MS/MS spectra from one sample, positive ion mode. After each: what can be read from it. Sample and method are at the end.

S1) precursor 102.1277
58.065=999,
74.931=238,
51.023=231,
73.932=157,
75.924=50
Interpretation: Likely formula C6H15N ([M+H]+, ion C6H16N+). Likely class: Organonitrogen compounds. Estimated probability 0.97. tR 85 s.
Candidates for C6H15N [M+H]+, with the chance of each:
  Triethylamine, CCN(CC)CC 29%
  Dipropylamine, CCCNCCC 12%
  1,3-Dimethylbutylamine, CC(C)CC(C)N 12%
  N,N-dimethylbutylamine, CCCCN(C)C 10%
  something else 37%
Assigned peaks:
  58.065: C3H8N+

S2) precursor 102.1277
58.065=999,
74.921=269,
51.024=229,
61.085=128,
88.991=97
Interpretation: Likely formula C6H15N ([M+H]+, ion C6H16N+). Likely class: Organonitrogen compounds. Estimated probability 0.96. tR 85 s.
Candidates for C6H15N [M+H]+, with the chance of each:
  Triethylamine, CCN(CC)CC 25%
  Dipropylamine, CCCNCCC 11%
  1,3-Dimethylbutylamine, CC(C)CC(C)N 10%
  N,N-dimethylbutylamine, CCCCN(C)C 9%
  something else 45%
Assigned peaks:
  58.065: C3H8N+

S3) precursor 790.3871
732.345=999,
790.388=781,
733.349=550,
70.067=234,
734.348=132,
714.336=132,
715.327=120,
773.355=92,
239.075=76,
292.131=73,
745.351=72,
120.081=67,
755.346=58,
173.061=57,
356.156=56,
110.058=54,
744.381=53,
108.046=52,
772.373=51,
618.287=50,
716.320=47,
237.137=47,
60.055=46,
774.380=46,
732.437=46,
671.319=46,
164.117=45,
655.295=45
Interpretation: Unknown. tR 89 s.

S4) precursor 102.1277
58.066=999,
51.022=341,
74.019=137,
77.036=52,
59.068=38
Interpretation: Likely formula C6H15N ([M+H]+, ion C6H16N+). Likely class: Organonitrogen compounds. Estimated probability 0.97. tR 93 s.
Candidates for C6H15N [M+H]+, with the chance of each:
  Triethylamine, CCN(CC)CC 28%
  1,3-Dimethylbutylamine, CC(C)CC(C)N 12%
  Dipropylamine, CCCNCCC 12%
  something else 48%
Assigned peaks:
  58.066: C3H8N+

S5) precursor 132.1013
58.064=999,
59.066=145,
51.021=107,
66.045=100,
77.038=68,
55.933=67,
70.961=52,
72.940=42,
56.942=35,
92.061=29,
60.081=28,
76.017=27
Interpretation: The ion is C6H14NO2+. Likely class: Carboxylic acids and derivatives. Estimated probability 1.00. tR 110 s.
Assigned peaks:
  58.064: C3H8N+

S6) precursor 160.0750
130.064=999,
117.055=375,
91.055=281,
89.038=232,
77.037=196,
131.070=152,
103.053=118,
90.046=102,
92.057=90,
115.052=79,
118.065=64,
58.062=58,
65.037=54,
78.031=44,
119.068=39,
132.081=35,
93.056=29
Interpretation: Likely formula C10H9NO ([M+H]+, ion C10H10NO+). Likely class: Indoles and derivatives. Estimated probability 0.99. tR 119 s.
Candidates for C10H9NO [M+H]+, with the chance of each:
  Indole-3-acetaldehyde, O=CCc1c[nH]c2ccccc12 14%
  something else 86%
Assigned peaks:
  65.037: C5H5+
  89.038: C7H5+
  91.055: C7H7+
  103.053: C8H7+
  118.065: C8H8N+
  130.064: C9H8N+

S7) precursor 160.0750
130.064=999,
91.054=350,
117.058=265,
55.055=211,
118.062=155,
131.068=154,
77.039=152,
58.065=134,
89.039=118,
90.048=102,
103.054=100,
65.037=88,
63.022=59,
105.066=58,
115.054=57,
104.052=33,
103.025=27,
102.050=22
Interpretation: Likely formula C10H9NO ([M+H]+, ion C10H10NO+). Likely class: Indoles and derivatives. Estimated probability 0.97. tR 120 s.
Candidates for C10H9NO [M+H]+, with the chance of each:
  Indole-3-acetaldehyde, O=CCc1c[nH]c2ccccc12 14%
  something else 86%
Assigned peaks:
  55.055: C4H7+
  63.022: C5H3+
  77.039: C6H5+
  89.039: C7H5+
  91.054: C7H7+
  103.054: C8H7+
  115.054: C9H7+
  130.064: C9H8N+

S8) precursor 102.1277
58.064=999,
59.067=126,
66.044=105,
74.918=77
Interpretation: Likely formula C6H15N ([M+H]+, ion C6H16N+). Likely class: Organonitrogen compounds. Estimated probability 0.95. tR 120 s.
Candidates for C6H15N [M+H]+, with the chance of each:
  Triethylamine, CCN(CC)CC 30%
  1,3-Dimethylbutylamine, CC(C)CC(C)N 15%
  Dipropylamine, CCCNCCC 10%
  something else 45%
Assigned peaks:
  58.064: C3H8N+

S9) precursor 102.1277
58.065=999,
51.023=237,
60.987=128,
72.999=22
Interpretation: Likely formula C6H15N ([M+H]+, ion C6H16N+). Likely class: Organonitrogen compounds. Estimated probability 0.96. tR 123 s.
Candidates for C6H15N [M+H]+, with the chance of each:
  Triethylamine, CCN(CC)CC 30%
  Dipropylamine, CCCNCCC 11%
  1,3-Dimethylbutylamine, CC(C)CC(C)N 10%
  N,N-dimethylbutylamine, CCCCN(C)C 9%
  something else 40%
Assigned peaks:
  58.065: C3H8N+

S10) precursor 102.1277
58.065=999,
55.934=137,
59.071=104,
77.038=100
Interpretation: Likely formula C6H15N ([M+H]+, ion C6H16N+). Likely class: Organonitrogen compounds. Estimated probability 0.97. tR 123 s.
Candidates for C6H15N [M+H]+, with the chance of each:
  Triethylamine, CCN(CC)CC 25%
  Dipropylamine, CCCNCCC 13%
  1,3-Dimethylbutylamine, CC(C)CC(C)N 10%
  N,N-dimethylbutylamine, CCCCN(C)C 9%
  something else 43%
Assigned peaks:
  58.065: C3H8N+

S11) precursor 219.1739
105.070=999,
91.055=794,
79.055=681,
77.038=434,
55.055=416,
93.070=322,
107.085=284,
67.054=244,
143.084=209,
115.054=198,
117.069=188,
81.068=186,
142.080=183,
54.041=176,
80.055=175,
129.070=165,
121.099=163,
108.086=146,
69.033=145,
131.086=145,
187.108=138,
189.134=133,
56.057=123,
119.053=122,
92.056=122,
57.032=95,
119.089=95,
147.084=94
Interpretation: The ion is C15H23O+. Estimated probability 1.00. tR 129 s.
Assigned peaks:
  55.055: C4H7+
  57.032: C3H5O+
  67.054: C5H7+
  69.033: C4H5O+
  77.038: C6H5+
  79.055: C6H7+
  91.055: C7H7+
  93.070: C7H9+
  105.070: C8H9+
  107.085: C8H11+
  115.054: C9H7+
  117.069: C9H9+
  131.086: C10H11+

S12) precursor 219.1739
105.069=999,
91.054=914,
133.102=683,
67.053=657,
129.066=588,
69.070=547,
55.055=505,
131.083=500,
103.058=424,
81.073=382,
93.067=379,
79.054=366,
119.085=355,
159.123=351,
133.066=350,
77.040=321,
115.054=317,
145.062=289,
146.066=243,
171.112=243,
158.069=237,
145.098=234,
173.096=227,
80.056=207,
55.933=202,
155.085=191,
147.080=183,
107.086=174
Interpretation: The ion is C15H23O+. Estimated probability 1.00. tR 130 s.
Assigned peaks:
  55.055: C4H7+
  67.053: C5H7+
  69.070: C5H9+
  77.040: C6H5+
  79.054: C6H7+
  91.054: C7H7+
  105.069: C8H9+
  107.086: C8H11+
  115.054: C9H7+
  119.085: C9H11+
  133.066: C9H9O+
  133.102: C10H13+
  147.080: C10H11O+

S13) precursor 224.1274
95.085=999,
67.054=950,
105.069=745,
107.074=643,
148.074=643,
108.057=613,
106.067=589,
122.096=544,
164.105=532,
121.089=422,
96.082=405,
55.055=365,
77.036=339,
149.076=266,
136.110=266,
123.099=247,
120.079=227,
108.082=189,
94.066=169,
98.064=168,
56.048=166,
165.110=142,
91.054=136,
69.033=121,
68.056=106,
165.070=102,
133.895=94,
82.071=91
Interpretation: The ion is C12H18NO3+. Estimated probability 0.99. tR 131 s.
Assigned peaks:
  55.055: C4H7+
  56.048: C3H6N+
  67.054: C5H7+
  69.033: C4H5O+
  91.054: C7H7+
  94.066: C6H8N+
  95.085: C7H11+
  105.069: C8H9+
  108.082: C7H10N+
  120.079: C8H10N+
  122.096: C8H12N+
  148.074: C9H10NO+

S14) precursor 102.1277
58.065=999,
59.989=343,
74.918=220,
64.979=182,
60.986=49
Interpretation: Likely formula C6H15N ([M+H]+, ion C6H16N+). Likely class: Organonitrogen compounds. Estimated probability 0.96. tR 132 s.
Candidates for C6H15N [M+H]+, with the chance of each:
  Triethylamine, CCN(CC)CC 30%
  1,3-Dimethylbutylamine, CC(C)CC(C)N 13%
  hexylamine, CCCCCCN 12%
  4-methylpentan-1-amine, CC(C)CCCN 5%
  something else 40%
Assigned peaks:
  58.065: C3H8N+

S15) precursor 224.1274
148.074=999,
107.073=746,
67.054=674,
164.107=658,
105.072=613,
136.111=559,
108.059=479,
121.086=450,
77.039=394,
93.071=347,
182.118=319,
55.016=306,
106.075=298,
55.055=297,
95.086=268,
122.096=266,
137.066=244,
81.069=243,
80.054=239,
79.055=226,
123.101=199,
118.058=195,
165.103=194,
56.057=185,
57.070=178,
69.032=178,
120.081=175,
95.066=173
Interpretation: The ion is C12H18NO3+. Estimated probability 0.99. tR 132 s.
Assigned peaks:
  55.016: C3H3O+
  55.055: C4H7+
  57.070: C4H9+
  67.054: C5H7+
  69.032: C4H5O+
  77.039: C6H5+
  79.055: C6H7+
  81.069: C6H9+
  93.071: C7H9+
  95.086: C7H11+
  120.081: C8H10N+
  121.086: C5H13O3+
  122.096: C8H12N+
  136.111: C9H14N+
  148.074: C9H10NO+
  164.107: C10H14NO+
  182.118: C10H16NO2+

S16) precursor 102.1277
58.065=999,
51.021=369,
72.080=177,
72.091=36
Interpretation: Likely formula C6H15N ([M+H]+, ion C6H16N+). Likely class: Organonitrogen compounds. Estimated probability 0.97. tR 148 s.
Candidates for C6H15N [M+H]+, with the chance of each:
  Triethylamine, CCN(CC)CC 25%
  N,N-dimethylbutylamine, CCCCN(C)C 8%
  hexylamine, CCCCCCN 7%
  something else 60%
Assigned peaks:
  58.065: C3H8N+
  72.080: C4H10N+

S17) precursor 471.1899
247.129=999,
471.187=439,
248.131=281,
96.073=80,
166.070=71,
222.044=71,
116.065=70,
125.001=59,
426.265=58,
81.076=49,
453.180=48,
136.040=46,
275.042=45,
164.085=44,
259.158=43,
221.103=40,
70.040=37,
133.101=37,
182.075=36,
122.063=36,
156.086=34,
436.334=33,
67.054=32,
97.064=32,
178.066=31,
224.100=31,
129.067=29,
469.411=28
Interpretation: Unknown. tR 157 s.

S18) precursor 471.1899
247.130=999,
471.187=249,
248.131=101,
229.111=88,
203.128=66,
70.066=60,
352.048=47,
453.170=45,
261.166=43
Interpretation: No confident match or formula. tR 158 s.

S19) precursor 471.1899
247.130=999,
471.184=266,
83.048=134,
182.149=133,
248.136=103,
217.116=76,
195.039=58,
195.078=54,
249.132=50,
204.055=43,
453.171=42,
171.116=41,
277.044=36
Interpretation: No annotation. tR 159 s.

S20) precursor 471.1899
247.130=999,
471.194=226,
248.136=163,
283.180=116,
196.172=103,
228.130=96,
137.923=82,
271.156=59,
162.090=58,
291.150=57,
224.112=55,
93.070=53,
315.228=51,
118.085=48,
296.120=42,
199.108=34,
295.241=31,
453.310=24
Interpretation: No confident match or formula. tR 161 s.

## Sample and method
Organism listed for the study: Marine sponges, algae and tunicates
Study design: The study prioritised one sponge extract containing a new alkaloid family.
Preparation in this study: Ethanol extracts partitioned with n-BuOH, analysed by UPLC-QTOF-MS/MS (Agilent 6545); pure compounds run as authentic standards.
Extract: n-BuOH partition of EtOH extract
Method: UPLC-QTOF MS/MS, Agilent 6545
Material: marine sponge n-BuOH extract
Study: Marine Specimens Lab
